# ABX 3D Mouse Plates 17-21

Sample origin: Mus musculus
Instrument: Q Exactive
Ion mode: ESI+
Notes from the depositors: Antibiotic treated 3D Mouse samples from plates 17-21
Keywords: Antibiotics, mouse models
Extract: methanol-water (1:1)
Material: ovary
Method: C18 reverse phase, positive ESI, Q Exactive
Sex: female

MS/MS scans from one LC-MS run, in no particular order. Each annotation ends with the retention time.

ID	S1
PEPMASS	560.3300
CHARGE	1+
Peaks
86.097:26 <C5H12N+>
104.107:88 <C5H14NO+>
125.000:9
173.977:4
180.909:5
184.074:100
237.124:4
474.434:4
//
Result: Ion formula C26H52NNaO8P+; adduct and structure open. Another ion of the same compound would help confirm this. RT = 5.6 min

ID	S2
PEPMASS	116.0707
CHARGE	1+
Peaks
57.935:6
70.065:100 <C4H8N+ (CH2O2 lost)>
71.069:3
74.928:5
74.938:17
75.936:10
92.948:6
93.946:4
116.071:22 <C5H10NO2+ (precursor)>
//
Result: Ion formula C5H10NO2+; adduct and structure open. Possibly formed in the source. RT = 0.2 min

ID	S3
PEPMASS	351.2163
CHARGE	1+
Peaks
67.055:15 <C5H7+>
71.086:10 <C5H11+>
81.070:15 <C6H9+>
93.070:12 <C7H9+>
95.086:9 <C7H11+>
105.070:9 <C8H9+>
107.085:9 <C8H11+>
135.116:9 <C10H15+>
163.112:10 <C11H15O+>
351.215:100 <C20H31O5+ (precursor)>
//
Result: Ion formula C20H31O5+; adduct and structure open. RT = 4.7 min

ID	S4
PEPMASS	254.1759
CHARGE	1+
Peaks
83.086:8 <C6H11+>
96.081:7 <C6H10N+>
100.076:12 <C5H10NO+>
111.081:28 <C7H11O+>
124.076:25 <C7H10NO+>
208.170:100 <C13H22NO+ (CH2O2 lost)>
230.891:42
231.899:11
248.903:21
254.175:98 <C14H24NO3+ (precursor)>
//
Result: Ion formula C14H24NO3+; adduct and structure open. RT = 5.2 min

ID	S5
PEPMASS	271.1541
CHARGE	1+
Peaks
55.055:7 <C4H7+>
57.034:7 <C3H5O+>
67.055:51 <C5H7+>
81.070:100 <C6H9+>
85.065:19 <C5H9O+>
109.101:8 <C8H13+>
123.117:19 <C9H15+>
133.101:19 <C10H13+>
248.902:7
271.154:41 <C14H23O5+ (precursor)>
//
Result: Best ion formula, uncertain: C14H23O5+. RT = 5.5 min

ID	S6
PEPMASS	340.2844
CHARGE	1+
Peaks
60.045:38
67.055:23 <C5H7+>
69.070:37 <C5H9+>
81.070:27 <C6H9+>
83.086:31 <C6H11+>
95.086:35 <C7H11+>
97.101:27 <C7H13+>
109.101:22 <C8H13+>
298.273:26
340.286:100 <C20H38NO3+ (precursor)>
//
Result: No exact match. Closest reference: MG 18:1 ([M+H-H2O]+ 339.2894), shifted by +0.9952 (+N -CH). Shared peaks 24, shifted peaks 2. That gives C20H38NO3+. Treat the relationship as a lead only. RT = 7.2 min

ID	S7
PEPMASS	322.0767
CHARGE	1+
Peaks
84.045:100 <C4H6NO+>
85.029:21 <C4H5O2+>
102.055:18 <C4H8NO2+>
130.050:37 <C5H8NO3+>
174.040:25 <C6H8NO5+>
176.037:26
194.045:54 <C9H8NO4+>
212.055:72 <C9H10NO5+>
240.051:46 <C10H10NO6+ (CH6O4 lost)>
258.061:27 <C10H12NO7+ (CH2O2 + H2O lost)>
//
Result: C11H16NO10+; most likely C11H15NO10 as [M+H]+. No structure assigned. RT = 0.4 min.
Ranked candidates for C11H15NO10 [M+H]+: 0.30 O=C(O)CCC(NC(=O)CC(O)(CC(=O)O)C(=O)O)C(=O)O | 0.23 O=C(O)CCC(NC(=O)C(O)(CC(=O)O)CC(=O)O)C(=O)O | 0.05 NC(CCC(=O)O)C(=O)OC(CC(=O)O)(CC(=O)O)C(=O)O | 0.42 none of these

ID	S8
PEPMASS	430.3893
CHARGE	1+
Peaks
71.086:2
85.028:27 <C4H5O2+>
85.101:2
86.032:3
95.085:2
169.026:6
184.073:2
311.294:100 <C20H39O2+>
312.298:11
430.387:18 <C25H52NO4+ (precursor)>
//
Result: Best ion formula, uncertain: C25H52NO4+. RT = 7.3 min

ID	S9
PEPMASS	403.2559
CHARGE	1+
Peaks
72.081:41 <C4H10N+>
86.097:100 <C5H12N+>
98.872:6
101.072:5 <C4H9N2O+>
128.108:10 <C7H14NO+>
183.114:22 <C9H15N2O2+>
187.145:24 <C9H19N2O2+>
201.124:13 <C9H17N2O3+>
203.139:38 <C9H19N2O3+>
215.140:11 <C10H19N2O3+>
//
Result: C18H35N4O6+; most likely C18H34N4O6 as [M+H]+. No structure assigned. Likely class: Polypeptides. RT = 2.1 min

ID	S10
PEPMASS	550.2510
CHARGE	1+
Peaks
70.065:6 <C4H8N+>
116.071:20 <C5H10NO2+>
120.081:100 <C8H10N+>
141.066:6 <C6H9N2O2+>
159.077:4 <C6H11N2O3+>
187.071:4 <C7H11N2O4+>
217.119:12 <C9H17N2O4+>
221.129:5 <C12H17N2O2+>
235.110:4
249.124:6 <C13H17N2O3+>
//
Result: C25H36N5O9+; most likely C25H35N5O9 as [M+H]+. No structure assigned. RT = 2.5 min

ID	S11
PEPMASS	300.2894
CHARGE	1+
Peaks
81.070:8 <C6H9+>
85.029:9 <C4H5O2+>
159.065:20
207.876:8
235.871:14
235.894:6
253.881:17
264.269:7 <C18H34N+ (2 H2O lost)>
282.279:100 <C18H36NO+ (H2O lost)>
283.204:6
//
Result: C18H38NO2+; most likely C18H37NO2 as [M+H]+. No structure assigned. RT = 5.9 min

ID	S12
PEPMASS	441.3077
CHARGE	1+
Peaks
70.066:10 <C4H8N+>
72.081:37 <C4H10N+>
86.097:69 <C5H12N+>
116.071:47 <C5H10NO2+>
120.081:4
184.073:16 <C9H12O4+•>
185.165:66 <C10H21N2O+>
213.160:100 <C11H21N2O2+>
229.155:24 <C11H21N2O3+>
326.243:11 <C17H32N3O3+>
//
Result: C22H41N4O5+; most likely C22H40N4O5 as [M+H]+. No structure assigned. RT = 3.1 min
